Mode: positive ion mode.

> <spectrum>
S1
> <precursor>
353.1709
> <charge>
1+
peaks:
307.166,181 = C16H23N2O4+
281.129,109 = C17H17N2O2+
278.103,285 = C14H16NO5+
261.160,134 = C15H21N2O2+
236.038,92
232.097,198 = C13H14NO3+
225.087,89 = C10H13N2O4+
206.101,104
205.098,124 = C11H13N2O2+
194.082,195 = C10H12NO3+
189.075,214
188.092,180 = C8H14NO4+
188.071,380 = C11H10NO2+
176.071,137 = C10H10NO2+
170.082,904 = C8H12NO3+
166.087,193 = C9H12NO2+
152.071,110 = C8H10NO2+
150.055,120 = C8H8NO2+
142.087,299 = C7H12NO2+
132.102,205 = C6H14NO2+
121.085,240
120.081,1000 = C8H10N+
114.067,85
86.097,451 = C5H12N+
84.081,174 = C5H10N+
84.045,286 = C4H6NO+
72.082,86 = C4H10N+
70.066,98 = C4H8N+
-> Likely formula C17H24N2O6 ([M+H]+, ion C17H25N2O6+). Likely class: Carboxylic acids and derivatives. Confidence 0.93. tR 567 s.
Candidates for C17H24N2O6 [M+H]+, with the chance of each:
  CC(O)CNC(CCC(=O)NC(Cc1ccccc1)C(=O)O)C(=O)O (in silico): 0.13
  CC(CO)NC(CCC(=O)NC(Cc1ccccc1)C(=O)O)C(=O)O (in silico): 0.03
  not listed: 0.84

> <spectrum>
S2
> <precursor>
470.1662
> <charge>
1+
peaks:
434.145,51 = C21H24NO9+
295.095,60
246.098,81 = C10H16NO6+
244.097,54 = C14H14NO3+
229.155,52
226.087,69 = C14H12NO2+
218.082,107 = C12H12NO3+
186.076,47 = C8H12NO4+
184.074,40
176.071,350 = C10H10NO2+
172.076,859 = C11H10NO+
168.066,225 = C8H10NO3+
156.077,56
144.081,87 = C10H10N+
144.066,62 = C6H10NO3+
139.059,37
138.055,485 = C7H8NO2+
130.066,1000 = C9H8N+
126.055,245 = C6H8NO2+
120.081,62 = C8H10N+
116.071,94 = C5H10NO2+
110.072,62
109.029,48 = C6H5O2+
86.097,120 = C5H12N+
84.082,77 = C5H10N+
84.045,50 = C4H6NO+
72.082,51 = C4H10N+
70.066,110 = C4H8N+
-> Composition C21H28NO11+; not identified further. Confidence 1.00. tR 568 s.

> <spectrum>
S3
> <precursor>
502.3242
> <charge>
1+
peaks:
270.182,33
258.109,73 = C10H16N3O5+
233.150,173 = C10H21N2O4+
229.119,27
225.160,25
215.140,182 = C10H19N2O3+
213.124,26
201.124,44 = C9H17N2O3+
197.129,33
187.145,149 = C9H19N2O2+
187.072,110 = C7H11N2O4+
171.113,20
159.077,32
157.134,27
157.098,102 = C7H13N2O2+
143.118,24
132.102,53 = C6H14NO2+
129.103,172 = C6H13N2O+
120.081,21
116.071,42 = C5H10NO2+
114.103,34
110.072,27
86.097,1000 = C5H12N+
84.081,54 = C5H10N+
74.061,70 = C3H8NO+
72.082,209 = C4H10N+
70.066,83 = C4H8N+
69.071,23
-> Composition C23H44N5O7+; not identified further. Likely class: Carboxylic acids and derivatives. Confidence 0.93. tR 564 s.

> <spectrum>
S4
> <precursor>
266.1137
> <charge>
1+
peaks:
266.115,62 = C12H16N3O4+ precursor
251.071,24
248.105,48 = C12H14N3O3+
227.071,99
226.095,25
225.092,235
220.109,341 = C11H14N3O2+
203.224,106
169.061,48 = C7H9N2O3+
167.090,65
166.087,129 = C9H12NO2+
151.051,85 = C7H7N2O2+
129.139,270
121.085,86
120.081,254 = C8H10N+
112.113,171
84.081,43 = C5H10N+
73.085,162
72.082,1000 = C4H10N+
70.066,65 = C4H8N+
55.055,56 = C4H7+
-> Composition C12H16N3O4+; not identified further. Likely class: Carboxylic acids and derivatives. Confidence 0.99. tR 564 s.

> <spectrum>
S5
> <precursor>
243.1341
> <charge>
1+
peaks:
225.124,368 = C11H17N2O3+
197.129,892 = C10H17N2O2+
141.066,134 = C6H9N2O2+
129.066,139 = C5H9N2O2+
113.071,30
86.097,1000 = C5H12N+
84.045,277 = C4H6NO+
-> Composition C11H19N2O4+; not identified further. Likely class: Carboxylic acids and derivatives. Confidence 1.00. tR 567 s.

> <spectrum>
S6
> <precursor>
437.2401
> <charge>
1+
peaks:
277.119,110 = C14H17N2O4+
272.161,101 = C12H22N3O4+
271.097,83
267.134,300 = C13H19N2O4+
256.109,429
253.086,96
249.124,198 = C13H17N2O3+
228.114,174 = C13H14N3O+
221.129,118 = C12H17N2O2+
177.103,116 = C10H13N2O+
171.113,419 = C8H15N2O2+
166.087,708 = C9H12NO2+
166.063,140 = C9H10O3+•
157.076,135 = C10H9N2+
147.044,158 = C9H7O2+
143.118,705 = C7H15N2O+
130.087,91 = C6H12NO2+
120.081,419 = C8H10N+
116.071,122 = C5H10NO2+
110.072,160 = C5H8N3+
107.050,1000 = C7H7O+
86.097,968 = C5H12N+
84.082,170 = C5H10N+
84.045,88 = C4H6NO+
74.061,801 = C3H8NO+
72.082,660 = C4H10N+
70.066,177 = C4H8N+
58.066,86 = C3H8N+
-> Likely formula C21H32N4O6 ([M+H]+, ion C21H33N4O6+). Likely class: Polypeptides. Confidence 0.98. tR 564 s.

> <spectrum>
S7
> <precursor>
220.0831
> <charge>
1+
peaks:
220.083,1000 = C9H10N5O2+ precursor
203.057,8 = C9H7N4O2+
202.073,148 = C9H8N5O+
193.073,12 = C8H9N4O2+
192.089,108 = C8H10N5O+
188.154,30
185.047,37 = C9H5N4O+
178.073,29 = C7H8N5O+
177.078,38 = C8H9N4O+
176.144,10
175.164,7
175.062,30 = C8H7N4O+
174.157,40
173.149,9
167.107,19
164.057,18 = C6H6N5O+
160.051,9 = C8H6N3O+
159.117,8
159.067,21 = C8H7N4+
134.072,6
121.102,7
119.086,6
107.086,7
95.086,7
84.082,23
83.086,8
82.066,7 = C5H8N+
72.081,7
-> Likely formula C9H9N5O2 ([M+H]+, ion C9H10N5O2+). Confidence 0.96. tR 568 s.
Candidates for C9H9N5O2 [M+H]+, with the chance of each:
  2-amino-6-propanoyl-3H-pteridin-4-one, CCC(=O)c1cnc2nc(N)[nH]c(=O)c2n1: 0.31
  2-amino-7-propanoyl-3H-pteridin-4-one, CCC(=O)c1cnc2c(=O)[nH]c(N)nc2n1: 0.04
  Nc1nc2n[nH]c(CC#CCO)c2c(=O)[nH]1: 0.04
  2-amino-6-[(E)-prop-1-enyl]-3,8-dihydropteridine-4,7-dione, CC=Cc1nc2c(=O)[nH]c(N)nc2[nH]c1=O: 0.04
  not listed: 0.57

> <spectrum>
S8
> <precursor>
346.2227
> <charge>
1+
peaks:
346.223,535 = C17H32NO6+ precursor
329.114,25
287.150,64 = C14H23O6+
242.147,23
241.144,1000 = C13H21O4+
203.128,34
201.124,190
187.145,28
157.123,93 = C9H17O2+
144.102,63 = C7H14NO2+
139.112,310 = C9H15O+
121.102,21
111.117,38
97.102,36
86.097,142 = C5H12N+
85.029,867 = C4H5O2+
84.082,38
72.082,34
70.066,21
69.071,27
60.082,175 = C3H10N+
-> Lipid: CAR 10:1;O2 (C17H31NO6, [M+H]+). The places of the oxygens and of any double bond are not determined. tR 565 s.

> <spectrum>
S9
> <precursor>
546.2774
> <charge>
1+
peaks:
294.146,37
247.129,73 = C10H19N2O5+
245.077,87 = C9H13N2O6+
229.119,37
227.067,115 = C9H11N2O5+
217.083,39
215.140,32
213.124,30
211.181,29
201.124,71 = C9H17N2O3+
199.072,59 = C8H11N2O4+
181.062,28
171.113,414 = C8H15N2O2+
156.077,33
143.118,1000 = C7H15N2O+
132.102,303 = C6H14NO2+
129.103,48 = C6H13N2O+
120.081,24
116.071,54 = C5H10NO2+
110.072,51 = C5H8N3+
102.056,218 = C4H8NO2+
101.072,30
89.060,30
86.097,750 = C5H12N+
84.082,57 = C5H10N+
84.045,75 = C4H6NO+
72.082,74 = C4H10N+
70.066,146 = C4H8N+
-> Composition C23H40N5O10+; not identified further. Confidence 1.00. tR 557 s.

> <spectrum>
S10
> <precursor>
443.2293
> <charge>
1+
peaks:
443.229,500 = C23H31N4O5+ precursor
426.203,55 = C23H28N3O5+
425.219,90 = C23H29N4O4+
408.192,36
384.181,90
366.174,34
320.160,26
319.177,88 = C16H23N4O3+
303.134,59 = C16H19N2O4+
302.150,23
295.097,78 = C18H15O4+
285.112,63 = C17H17O4+
267.102,96 = C17H15O3+
260.128,53 = C15H18NO3+
225.091,51 = C15H13O2+
215.139,40 = C10H19N2O3+
187.144,52 = C9H19N2O2+
131.129,536 = C5H15N4+
116.071,42 = C5H10NO2+
115.087,29
114.103,1000 = C5H12N3+
107.050,46 = C7H7O+
97.077,99 = C5H9N2+
89.108,39
86.097,88 = C5H12N+
72.081,475 = C4H10N+
70.066,43 = C4H8N+
60.056,109
-> Likely formula C23H30N4O5 ([M+H]+, ion C23H31N4O5+). Confidence 0.98. tR 562 s.

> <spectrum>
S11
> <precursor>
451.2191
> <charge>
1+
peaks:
352.187,43 = C17H26N3O5+
281.113,78
246.077,71 = C13H12NO4+
240.179,64
239.176,113 = C13H23N2O2+
235.108,116 = C12H15N2O3+
221.092,54 = C11H13N2O3+
213.124,64 = C10H17N2O3+
200.071,49 = C12H10NO2+
187.072,73 = C7H11N2O4+
180.102,129 = C10H14NO2+
171.113,165 = C8H15N2O2+
166.087,316 = C9H12NO2+
159.077,51 = C6H11N2O3+
143.118,619 = C7H15N2O+
130.087,74 = C6H12NO2+
129.103,123 = C6H13N2O+
126.092,49 = C7H12NO+
120.081,280 = C8H10N+
116.071,131 = C5H10NO2+
110.072,91 = C5H8N3+
88.040,54 = C3H6NO2+
86.097,1000 = C5H12N+
84.081,212 = C5H10N+
84.045,43 = C4H6NO+
75.056,55 = C2H7N2O+
72.082,425 = C4H10N+
70.066,245 = C4H8N+
-> Likely formula C21H30N4O7 ([M+H]+, ion C21H31N4O7+). Confidence 1.00. tR 562 s.

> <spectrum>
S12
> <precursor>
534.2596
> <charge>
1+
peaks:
304.096,75 = C11H18N3O5S+
272.125,925 = C11H18N3O5+
263.144,112
247.075,168
229.118,106 = C8H15N5O3+•
219.080,638
213.124,145 = C10H17N2O3+
201.124,214 = C9H17N2O3+
195.114,99 = C10H15N2O2+
189.070,75
171.077,426 = C7H11N2O3+
157.098,776 = C7H13N2O2+
156.077,108 = C6H10N3O2+
132.102,95 = C6H14NO2+
130.087,77 = C6H12NO2+
129.103,1000 = C6H13N2O+
120.081,150 = C8H10N+
116.071,202 = C5H10NO2+
114.067,76 = C4H8N3O+
113.071,69 = C5H9N2O+
110.072,168 = C5H8N3+
104.053,532 = C4H10NS+
86.097,646 = C5H12N+
84.082,241 = C5H10N+
74.061,70 = C3H8NO+
72.082,464 = C4H10N+
70.066,465 = C4H8N+
56.050,125 = C3H6N+
-> Likely formula C22H39N5O8S ([M+H]+, ion C22H40N5O8S+). Likely class: Carboxylic acids and derivatives. Confidence 0.99. tR 559 s.

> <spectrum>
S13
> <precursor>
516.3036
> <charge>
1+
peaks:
371.230,25
353.219,27
313.119,76
287.143,26
286.140,658 = C12H20N3O5+
231.171,81 = C11H23N2O3+
229.119,149 = C10H17N2O4+
215.103,24
214.155,71 = C10H20N3O2+
211.181,24
201.124,652 = C9H17N2O3+
187.072,43 = C7H11N2O4+
183.113,30
171.113,733 = C8H15N2O2+
143.118,614 = C7H15N2O+
130.087,20
118.087,21
116.071,25
88.040,23
86.097,1000 = C5H12N+
84.081,41 = C5H10N+
72.082,145 = C4H10N+
70.066,47 = C4H8N+
69.071,30
-> Likely formula C23H41N5O8 ([M+H]+, ion C23H42N5O8+). Confidence 1.00. tR 565 s.

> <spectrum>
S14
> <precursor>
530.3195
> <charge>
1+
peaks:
314.173,150 = C14H24N3O5+
286.140,64 = C12H20N3O5+
280.130,74 = C13H18N3O4+
264.135,68 = C13H18N3O3+
229.119,416 = C10H17N2O4+
217.155,72 = C10H21N2O3+
215.139,63
215.103,652 = C9H15N2O4+
213.160,67 = C11H21N2O2+
208.097,82 = C11H14NO3+
201.124,480 = C9H17N2O3+
199.145,102 = C10H19N2O2+
189.124,68 = C8H17N2O3+
187.108,413 = C8H15N2O3+
185.165,120 = C10H21N2O+
171.150,150 = C9H19N2O+
171.113,101 = C8H15N2O2+
159.092,76 = C10H11N2+
154.050,96 = C7H8NO3+
143.118,98 = C7H15N2O+
129.103,354 = C6H13N2O+
126.055,151 = C6H8NO2+
116.071,109 = C5H10NO2+
110.072,77 = C5H8N3+
86.097,1000 = C5H12N+
84.081,205 = C5H10N+
72.082,758 = C4H10N+
70.066,244 = C4H8N+
-> Likely formula C24H43N5O8 ([M+H]+, ion C24H44N5O8+). Confidence 0.93. tR 564 s.

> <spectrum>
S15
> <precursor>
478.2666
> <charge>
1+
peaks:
264.143,59
263.140,112 = C14H19N2O3+
221.129,62 = C12H17N2O2+
215.140,163 = C10H19N2O3+
214.119,296 = C9H16N3O3+
188.148,77
187.145,358 = C9H19N2O2+
186.124,155 = C8H16N3O2+
169.098,72 = C8H13N2O2+
166.087,100 = C9H12NO2+
156.077,83 = C6H10N3O2+
150.059,147
138.055,61 = C7H8NO2+
133.032,71
130.087,71 = C6H12NO2+
129.103,89 = C6H13N2O+
121.085,59
120.081,364 = C8H10N+
116.071,444 = C5H10NO2+
114.067,67 = C4H8N3O+
110.072,116 = C5H8N3+
104.054,88
102.056,59 = C4H8NO2+
86.097,418 = C5H12N+
84.082,387 = C5H10N+
84.045,61 = C4H6NO+
72.082,1000 = C4H10N+
70.066,264 = C4H8N+
-> Composition C23H36N5O6+; not identified further. Another ion of the same compound would help confirm this. Confidence 0.95. tR 561 s.

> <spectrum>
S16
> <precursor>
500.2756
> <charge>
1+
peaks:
483.251,264 = C27H35N2O6+
482.279,61
454.290,46
324.229,518 = C17H30N3O3+
307.202,67 = C17H27N2O3+
272.161,51 = C12H22N3O4+
272.125,121 = C11H18N3O5+
250.144,106 = C14H20NO3+
234.113,1000 = C13H16NO3+
215.103,116 = C9H15N2O4+
213.124,84 = C10H17N2O3+
187.108,149 = C8H15N2O3+
177.055,717 = C10H9O3+
166.087,65 = C9H12NO2+
156.077,126 = C6H10N3O2+
145.029,69 = C9H5O2+
143.118,70 = C7H15N2O+
130.087,55 = C6H12NO2+
129.103,103 = C6H13N2O+
120.081,122 = C8H10N+
116.071,185 = C5H10NO2+
110.072,139 = C5H8N3+
86.097,537 = C5H12N+
84.082,151 = C5H10N+
84.045,39
74.061,42 = C3H8NO+
72.082,224 = C4H10N+
70.066,323 = C4H8N+
-> Likely formula C27H37N3O6 ([M+H]+, ion C27H38N3O6+). Confidence 0.97. tR 559 s.

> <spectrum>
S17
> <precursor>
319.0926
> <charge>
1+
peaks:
319.093,70 = C15H15N2O6+ precursor
273.088,64 = C14H13N2O4+
255.077,26
190.050,212 = C10H8NO3+
172.040,1000 = C10H6NO2+
144.045,145 = C9H6NO+
116.050,56 = C8H6N+
102.056,27
84.045,35
-> Likely formula C15H14N2O6 ([M+H]+, ion C15H15N2O6+). Likely class: Carboxylic acids and derivatives. Confidence 1.00. tR 568 s.
Candidates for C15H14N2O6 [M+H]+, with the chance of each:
  N#CC(=Cc1ccc(O)cc1)C(=O)NC(CCC(=O)O)C(=O)O (in silico): 0.12
  O=C(O)CCC(NC(=O)c1cc(=O)[nH]c2ccccc12)C(=O)O (in silico): 0.07
  not listed: 0.81

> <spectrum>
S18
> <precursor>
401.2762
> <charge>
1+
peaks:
231.171,37
199.181,76 = C11H23N2O+
185.165,31
173.056,33
171.113,89 = C8H15N2O2+
169.134,33
157.097,39
143.118,64 = C7H15N2O+
132.102,24
129.103,85 = C6H13N2O+
116.071,214 = C5H10NO2+
86.097,1000 = C5H12N+
84.082,48 = C5H10N+
72.082,294 = C4H10N+
70.066,116 = C4H8N+
-> Likely formula C19H36N4O5 ([M+H]+, ion C19H37N4O5+). Likely class: Polypeptides. Confidence 0.97. tR 558 s.

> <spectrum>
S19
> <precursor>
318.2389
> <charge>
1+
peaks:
300.229,203 = C15H30N3O3+
231.207,47 = C12H27N2O2+
215.139,50 = C10H19N2O3+
213.197,48 = C12H25N2O+
205.098,90
201.124,42 = C9H17N2O3+
188.071,202
173.129,1000 = C8H17N2O2+
159.092,40 = C10H11N2+
128.107,59 = C7H14NO+
118.123,830 = C6H16NO+
100.113,44 = C6H14N+
87.056,71 = C3H7N2O+
86.097,457 = C5H12N+
84.081,42 = C5H10N+
83.086,74 = C6H11+
60.045,45 = C2H6NO+
55.055,25
-> Likely formula C15H31N3O4 ([M+H]+, ion C15H32N3O4+). Confidence 0.87. tR 561 s.

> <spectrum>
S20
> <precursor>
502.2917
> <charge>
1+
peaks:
502.294,327 = C27H40N3O6+ precursor
485.266,215 = C27H37N2O6+
314.172,92 = C14H24N3O5+
250.144,135 = C14H20NO3+
236.128,1000 = C13H18NO3+
217.119,153 = C9H17N2O4+
187.108,57 = C8H15N2O3+
187.072,51 = C7H11N2O4+
184.074,49
179.071,54 = C10H11O3+
156.077,61 = C6H10N3O2+
143.118,51 = C7H15N2O+
137.060,85 = C8H9O2+
133.086,51
130.087,56 = C6H12NO2+
129.103,116 = C6H13N2O+
126.055,69 = C6H8NO2+
120.081,91 = C8H10N+
116.071,146 = C5H10NO2+
114.067,51 = C4H8N3O+
110.072,106 = C5H8N3+
102.056,53 = C4H8NO2+
89.060,98
86.097,641 = C5H12N+
84.081,171 = C5H10N+
84.045,68 = C4H6NO+
72.082,213 = C4H10N+
70.066,548 = C4H8N+
-> Likely formula C27H39N3O6 ([M+H]+, ion C27H40N3O6+). Confidence 0.92. tR 556 s.
Candidates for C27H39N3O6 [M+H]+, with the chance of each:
  COc1cc(CCC(=O)NCCCCNCCCNC(=O)CCc2ccc(O)c(OC)c2)ccc1O (in silico): 0.07
  COc1cc(CCC(=O)NCCCN(CCCCN)C(=O)CCc2ccc(O)c(OC)c2)ccc1O (in silico): 0.03
  not listed: 0.90

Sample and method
Source: Mus musculus
MS platform: Q-Exactive
Study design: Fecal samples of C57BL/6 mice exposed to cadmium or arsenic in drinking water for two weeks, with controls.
Material: feces
Method: nanoLC Q-Exactive positive DDA
Time: 2 weeks exposure
Medium: drinking water
Strain: C57BL/6
Project: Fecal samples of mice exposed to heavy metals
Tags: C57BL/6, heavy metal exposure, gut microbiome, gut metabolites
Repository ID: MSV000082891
